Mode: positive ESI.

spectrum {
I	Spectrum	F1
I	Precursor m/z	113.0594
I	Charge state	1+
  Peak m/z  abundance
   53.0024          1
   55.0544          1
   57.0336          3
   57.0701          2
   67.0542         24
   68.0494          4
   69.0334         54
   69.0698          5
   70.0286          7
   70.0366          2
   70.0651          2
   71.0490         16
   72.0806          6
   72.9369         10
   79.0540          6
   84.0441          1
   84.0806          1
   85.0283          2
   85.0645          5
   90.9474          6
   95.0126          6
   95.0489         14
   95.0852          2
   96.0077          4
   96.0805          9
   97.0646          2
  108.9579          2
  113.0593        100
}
Composition C6H9O2+; not identified further. Retention 58 s.
Ranked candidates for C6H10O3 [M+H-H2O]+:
  (Hydroxyethyl)methacrylate, C=C(C)C(=O)OCCO, p=0.14
  not listed, p=0.86

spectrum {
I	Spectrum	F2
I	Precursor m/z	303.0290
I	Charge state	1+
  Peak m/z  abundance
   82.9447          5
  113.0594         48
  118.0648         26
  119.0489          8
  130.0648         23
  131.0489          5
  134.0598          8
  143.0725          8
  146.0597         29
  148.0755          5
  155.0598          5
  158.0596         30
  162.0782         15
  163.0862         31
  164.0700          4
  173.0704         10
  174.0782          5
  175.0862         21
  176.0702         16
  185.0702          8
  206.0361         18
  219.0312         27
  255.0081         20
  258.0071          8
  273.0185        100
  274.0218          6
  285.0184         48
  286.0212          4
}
Ion C12H13Cl2N2O3+, likely [M+H]+ of C12H12Cl2N2O3; structure open. Retention 60 s.

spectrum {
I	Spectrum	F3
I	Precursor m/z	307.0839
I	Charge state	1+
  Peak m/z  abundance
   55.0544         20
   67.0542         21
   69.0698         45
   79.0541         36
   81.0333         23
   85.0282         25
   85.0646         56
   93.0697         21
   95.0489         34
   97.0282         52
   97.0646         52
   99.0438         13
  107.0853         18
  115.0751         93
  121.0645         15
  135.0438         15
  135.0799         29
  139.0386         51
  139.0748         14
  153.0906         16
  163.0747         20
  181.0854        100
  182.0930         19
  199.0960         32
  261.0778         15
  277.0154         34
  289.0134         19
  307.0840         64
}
Formula C12H18O7S ([M+H]+), rings plus double bonds: 4. No structure assigned. Retention 60 s.

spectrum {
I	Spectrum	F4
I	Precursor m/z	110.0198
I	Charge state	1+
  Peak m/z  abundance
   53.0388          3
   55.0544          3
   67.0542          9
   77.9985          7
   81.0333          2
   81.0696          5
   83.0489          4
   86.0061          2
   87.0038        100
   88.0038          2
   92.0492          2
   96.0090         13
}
Unknown. Retention 61 s.

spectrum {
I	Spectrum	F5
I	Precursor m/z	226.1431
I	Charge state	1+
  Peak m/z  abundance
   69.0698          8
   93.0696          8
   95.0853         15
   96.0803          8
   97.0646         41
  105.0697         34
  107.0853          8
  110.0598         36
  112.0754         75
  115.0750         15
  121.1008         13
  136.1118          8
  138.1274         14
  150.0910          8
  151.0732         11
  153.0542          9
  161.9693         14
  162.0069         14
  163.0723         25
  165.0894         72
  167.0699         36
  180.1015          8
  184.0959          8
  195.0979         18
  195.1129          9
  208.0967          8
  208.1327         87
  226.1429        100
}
Composition C12H20NO3+; not identified further. Retention 61 s.

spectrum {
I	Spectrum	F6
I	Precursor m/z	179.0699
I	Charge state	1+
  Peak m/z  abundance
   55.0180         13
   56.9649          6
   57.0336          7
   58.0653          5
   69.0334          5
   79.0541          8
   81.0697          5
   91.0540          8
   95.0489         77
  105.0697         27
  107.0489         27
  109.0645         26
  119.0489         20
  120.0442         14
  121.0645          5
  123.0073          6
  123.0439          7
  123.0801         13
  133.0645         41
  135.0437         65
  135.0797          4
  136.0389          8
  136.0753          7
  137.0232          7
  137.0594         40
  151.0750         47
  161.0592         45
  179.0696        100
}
Composition C10H11O3+; not identified further. Retention 63 s.

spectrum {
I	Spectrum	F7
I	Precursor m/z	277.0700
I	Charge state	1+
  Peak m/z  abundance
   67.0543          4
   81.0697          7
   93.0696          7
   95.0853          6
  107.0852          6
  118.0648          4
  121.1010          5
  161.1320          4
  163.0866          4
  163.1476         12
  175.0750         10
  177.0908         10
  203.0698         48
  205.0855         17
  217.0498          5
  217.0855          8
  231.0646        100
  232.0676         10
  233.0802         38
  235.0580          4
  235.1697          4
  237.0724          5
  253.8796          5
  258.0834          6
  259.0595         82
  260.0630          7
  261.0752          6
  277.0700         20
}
Ion C14H13O6+, likely [M+H]+ of C14H12O6; structure open. Retention 63 s.

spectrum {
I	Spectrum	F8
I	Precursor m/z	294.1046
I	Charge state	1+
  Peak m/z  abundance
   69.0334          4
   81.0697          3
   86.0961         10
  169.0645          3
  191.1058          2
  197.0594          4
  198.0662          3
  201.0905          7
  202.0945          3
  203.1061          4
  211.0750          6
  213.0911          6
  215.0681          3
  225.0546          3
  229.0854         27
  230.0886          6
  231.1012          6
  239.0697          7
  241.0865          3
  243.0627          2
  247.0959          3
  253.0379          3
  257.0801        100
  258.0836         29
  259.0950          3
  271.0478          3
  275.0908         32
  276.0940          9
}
Unknown. Retention 64 s.

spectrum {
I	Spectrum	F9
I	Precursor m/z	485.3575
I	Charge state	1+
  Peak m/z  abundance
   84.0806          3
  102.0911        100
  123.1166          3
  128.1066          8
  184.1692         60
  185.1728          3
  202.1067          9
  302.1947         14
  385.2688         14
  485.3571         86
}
Ion C26H49N2O6+, likely [M+H]+ of C26H48N2O6; structure open. Likely class: Piperidines. Retention 67 s.
Ranked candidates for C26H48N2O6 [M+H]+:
  CC1(C)CC(OC(=O)CCC(=O)OC2CC(C)(C)N(CCO)C(C)(C)C2)CC(C)(C)N1CCO, p=0.49
  CCON1C(C)(C)CC(OC(=O)CCC(=O)OC2CC(C)(C)N(OCC)C(C)(C)C2)CC1(C)C, p=0.05
  not listed, p=0.46

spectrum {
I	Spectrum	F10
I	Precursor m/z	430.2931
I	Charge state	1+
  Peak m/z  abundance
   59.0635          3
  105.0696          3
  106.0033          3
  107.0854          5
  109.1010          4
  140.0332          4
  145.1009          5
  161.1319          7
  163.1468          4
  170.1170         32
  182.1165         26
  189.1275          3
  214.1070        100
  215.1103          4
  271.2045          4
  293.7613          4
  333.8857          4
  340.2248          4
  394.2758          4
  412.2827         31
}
Level 3: C26H39NO4 | [M+H]+ | CCC(C)c1c(O)c(C(=O)C2C3C(C)CC(C)CC3C=CC2C2(C)OC2C)c(O)n1C or isomer. Retention 68 s.

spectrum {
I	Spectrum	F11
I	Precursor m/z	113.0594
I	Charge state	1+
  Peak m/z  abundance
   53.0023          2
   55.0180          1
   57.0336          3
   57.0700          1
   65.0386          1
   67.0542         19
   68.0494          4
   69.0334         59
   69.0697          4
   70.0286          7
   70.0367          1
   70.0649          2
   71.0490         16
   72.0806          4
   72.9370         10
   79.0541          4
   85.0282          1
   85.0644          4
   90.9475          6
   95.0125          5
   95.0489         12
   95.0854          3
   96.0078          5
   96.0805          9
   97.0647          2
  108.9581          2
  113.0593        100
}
Composition C6H9O2+; not identified further. Retention 69 s.
Ranked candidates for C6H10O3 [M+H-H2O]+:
  (Hydroxyethyl)methacrylate, C=C(C)C(=O)OCCO, p=0.14
  not listed, p=0.86

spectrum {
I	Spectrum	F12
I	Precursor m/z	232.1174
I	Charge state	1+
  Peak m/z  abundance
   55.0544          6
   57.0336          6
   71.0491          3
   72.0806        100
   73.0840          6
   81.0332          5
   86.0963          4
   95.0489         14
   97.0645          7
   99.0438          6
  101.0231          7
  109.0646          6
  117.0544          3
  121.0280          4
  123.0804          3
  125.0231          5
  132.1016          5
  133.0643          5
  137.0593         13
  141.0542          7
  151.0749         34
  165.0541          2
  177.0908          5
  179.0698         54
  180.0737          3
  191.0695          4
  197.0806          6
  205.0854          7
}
Composition C10H18NO5+; not identified further. Retention 73 s.

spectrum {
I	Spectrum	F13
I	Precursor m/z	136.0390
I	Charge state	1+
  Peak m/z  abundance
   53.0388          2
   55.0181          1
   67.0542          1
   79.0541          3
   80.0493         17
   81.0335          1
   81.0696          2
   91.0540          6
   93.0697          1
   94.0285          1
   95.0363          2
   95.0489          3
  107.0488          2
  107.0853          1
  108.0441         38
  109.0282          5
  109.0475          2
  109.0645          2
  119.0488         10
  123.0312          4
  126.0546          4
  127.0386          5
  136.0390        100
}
Composition C7H6NO2+; not identified further. Possibly formed in the source. Retention 73 s.

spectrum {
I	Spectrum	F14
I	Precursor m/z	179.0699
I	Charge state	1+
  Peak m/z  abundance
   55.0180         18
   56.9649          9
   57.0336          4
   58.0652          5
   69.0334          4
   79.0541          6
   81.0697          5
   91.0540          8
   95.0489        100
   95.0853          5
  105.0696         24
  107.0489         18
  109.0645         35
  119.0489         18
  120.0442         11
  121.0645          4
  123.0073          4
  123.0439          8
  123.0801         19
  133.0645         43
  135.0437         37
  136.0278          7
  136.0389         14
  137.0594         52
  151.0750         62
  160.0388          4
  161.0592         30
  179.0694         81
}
Composition C10H11O3+; not identified further. Retention 73 s.

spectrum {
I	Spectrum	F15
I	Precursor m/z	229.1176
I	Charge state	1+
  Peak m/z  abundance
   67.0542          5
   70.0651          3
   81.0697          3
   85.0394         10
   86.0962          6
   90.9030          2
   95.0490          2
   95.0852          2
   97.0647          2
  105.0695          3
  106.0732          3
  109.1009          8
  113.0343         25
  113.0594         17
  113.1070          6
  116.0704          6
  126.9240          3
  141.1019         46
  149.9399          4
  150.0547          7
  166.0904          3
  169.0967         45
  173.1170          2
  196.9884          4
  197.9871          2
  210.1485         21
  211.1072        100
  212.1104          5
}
Ion C10H17N2O4+, likely [M+H]+ of C10H16N2O4; structure open. Likely class: Carboxylic acids and derivatives. Retention 74 s.
Ranked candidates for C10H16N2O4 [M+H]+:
  CC(C)CC1NC(=O)C(CC(=O)O)NC1=O, p=0.23
  not listed, p=0.77

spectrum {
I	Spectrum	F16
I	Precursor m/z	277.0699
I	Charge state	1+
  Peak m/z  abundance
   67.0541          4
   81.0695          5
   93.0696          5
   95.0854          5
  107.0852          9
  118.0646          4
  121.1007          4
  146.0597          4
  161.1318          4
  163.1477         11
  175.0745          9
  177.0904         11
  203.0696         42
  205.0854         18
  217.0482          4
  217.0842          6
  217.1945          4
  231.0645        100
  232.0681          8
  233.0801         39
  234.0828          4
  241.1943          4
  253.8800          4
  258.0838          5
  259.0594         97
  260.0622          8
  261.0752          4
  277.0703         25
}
Ion C14H13O6+, likely [M+H]+ of C14H12O6; structure open. Retention 76 s.

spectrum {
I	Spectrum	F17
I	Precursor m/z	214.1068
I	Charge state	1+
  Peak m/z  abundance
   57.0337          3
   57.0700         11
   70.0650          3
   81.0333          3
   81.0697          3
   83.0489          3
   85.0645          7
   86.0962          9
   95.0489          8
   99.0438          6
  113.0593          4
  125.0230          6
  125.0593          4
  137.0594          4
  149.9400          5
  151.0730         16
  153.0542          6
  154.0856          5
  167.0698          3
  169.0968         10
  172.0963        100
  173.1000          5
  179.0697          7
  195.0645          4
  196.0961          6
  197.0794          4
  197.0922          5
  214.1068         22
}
Composition C10H16NO4+; not identified further. Retention 77 s.

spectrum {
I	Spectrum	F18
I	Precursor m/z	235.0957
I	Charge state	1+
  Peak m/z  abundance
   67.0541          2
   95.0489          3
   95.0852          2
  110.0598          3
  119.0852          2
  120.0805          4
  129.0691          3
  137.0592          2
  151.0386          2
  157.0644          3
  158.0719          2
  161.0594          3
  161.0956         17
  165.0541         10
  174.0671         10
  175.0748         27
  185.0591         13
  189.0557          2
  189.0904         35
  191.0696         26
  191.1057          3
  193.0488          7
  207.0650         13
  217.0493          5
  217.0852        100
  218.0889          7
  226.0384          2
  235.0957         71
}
Ion C13H15O4+, likely [M+H]+ of C13H14O4; structure open. Retention 78 s.

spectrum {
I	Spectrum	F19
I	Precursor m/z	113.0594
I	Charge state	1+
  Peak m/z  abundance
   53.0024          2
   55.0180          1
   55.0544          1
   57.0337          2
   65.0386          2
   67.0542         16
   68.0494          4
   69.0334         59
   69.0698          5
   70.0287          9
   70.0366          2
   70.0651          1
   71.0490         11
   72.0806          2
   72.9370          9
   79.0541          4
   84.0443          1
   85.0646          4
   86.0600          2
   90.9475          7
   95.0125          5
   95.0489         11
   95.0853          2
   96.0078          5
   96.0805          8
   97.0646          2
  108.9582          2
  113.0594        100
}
Composition C6H9O2+; not identified further. Retention 81 s.
Ranked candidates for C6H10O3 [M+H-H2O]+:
  (Hydroxyethyl)methacrylate, C=C(C)C(=O)OCCO, p=0.14
  not listed, p=0.86

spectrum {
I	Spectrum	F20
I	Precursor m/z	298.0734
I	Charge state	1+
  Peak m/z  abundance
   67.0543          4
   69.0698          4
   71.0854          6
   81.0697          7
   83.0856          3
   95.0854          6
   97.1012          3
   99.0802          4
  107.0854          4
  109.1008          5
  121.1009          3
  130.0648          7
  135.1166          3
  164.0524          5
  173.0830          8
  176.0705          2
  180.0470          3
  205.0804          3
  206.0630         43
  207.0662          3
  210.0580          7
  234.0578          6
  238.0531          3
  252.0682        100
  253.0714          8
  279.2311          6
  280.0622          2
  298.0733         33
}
Ion C13H16NO5S+, likely [M+H]+ of C13H15NO5S; structure open. Retention 83 s.

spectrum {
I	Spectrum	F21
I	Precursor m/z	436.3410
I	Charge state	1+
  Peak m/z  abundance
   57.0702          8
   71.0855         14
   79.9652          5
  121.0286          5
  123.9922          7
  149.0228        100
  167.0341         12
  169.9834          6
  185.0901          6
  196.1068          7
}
Ion C26H46NO4+, likely [M+NH4]+ of C26H42O4; structure open. Likely class: Benzene and substituted derivatives. Retention 86 s.
Ranked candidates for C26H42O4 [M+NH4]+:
  Dinonyl phthalate, CCCCCCCCCOC(=O)c1ccccc1C(=O)OCCCCCCCCC, p=0.11
  Octyl decyl phthalate, CCCCCCCCCCOC(=O)c1ccccc1C(=O)OCCCCCCCC, p=0.05
  1-O-heptyl 2-O-undecyl benzene-1,2-dicarboxylate, CCCCCCCCCCCOC(=O)c1ccccc1C(=O)OCCCCCCC, p=0.04
  bis(2-ethylheptyl) benzene-1,2-dicarboxylate, CCCCCC(CC)COC(=O)c1ccccc1C(=O)OCC(CC)CCCCC, p=0.03
  not listed, p=0.77

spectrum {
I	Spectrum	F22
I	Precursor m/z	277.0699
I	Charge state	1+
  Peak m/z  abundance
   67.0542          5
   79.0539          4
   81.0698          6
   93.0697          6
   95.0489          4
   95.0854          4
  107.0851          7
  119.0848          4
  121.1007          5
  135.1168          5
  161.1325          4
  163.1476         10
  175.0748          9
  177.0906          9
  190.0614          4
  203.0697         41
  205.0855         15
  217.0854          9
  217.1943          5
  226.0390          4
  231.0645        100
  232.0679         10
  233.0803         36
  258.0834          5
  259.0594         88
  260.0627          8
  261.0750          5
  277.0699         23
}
Ion C14H13O6+, likely [M+H]+ of C14H12O6; structure open. Retention 87 s.

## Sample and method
Organism: Alternaria
Acquired on: Q Exactive
Extract: ethyl acetate
Material: fungal culture extract
Method: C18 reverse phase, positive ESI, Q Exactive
Time: 3 weeks
Study: Chemical and Genetic Fungal Diversity
Keywords: LCMS, ALTERNARIA
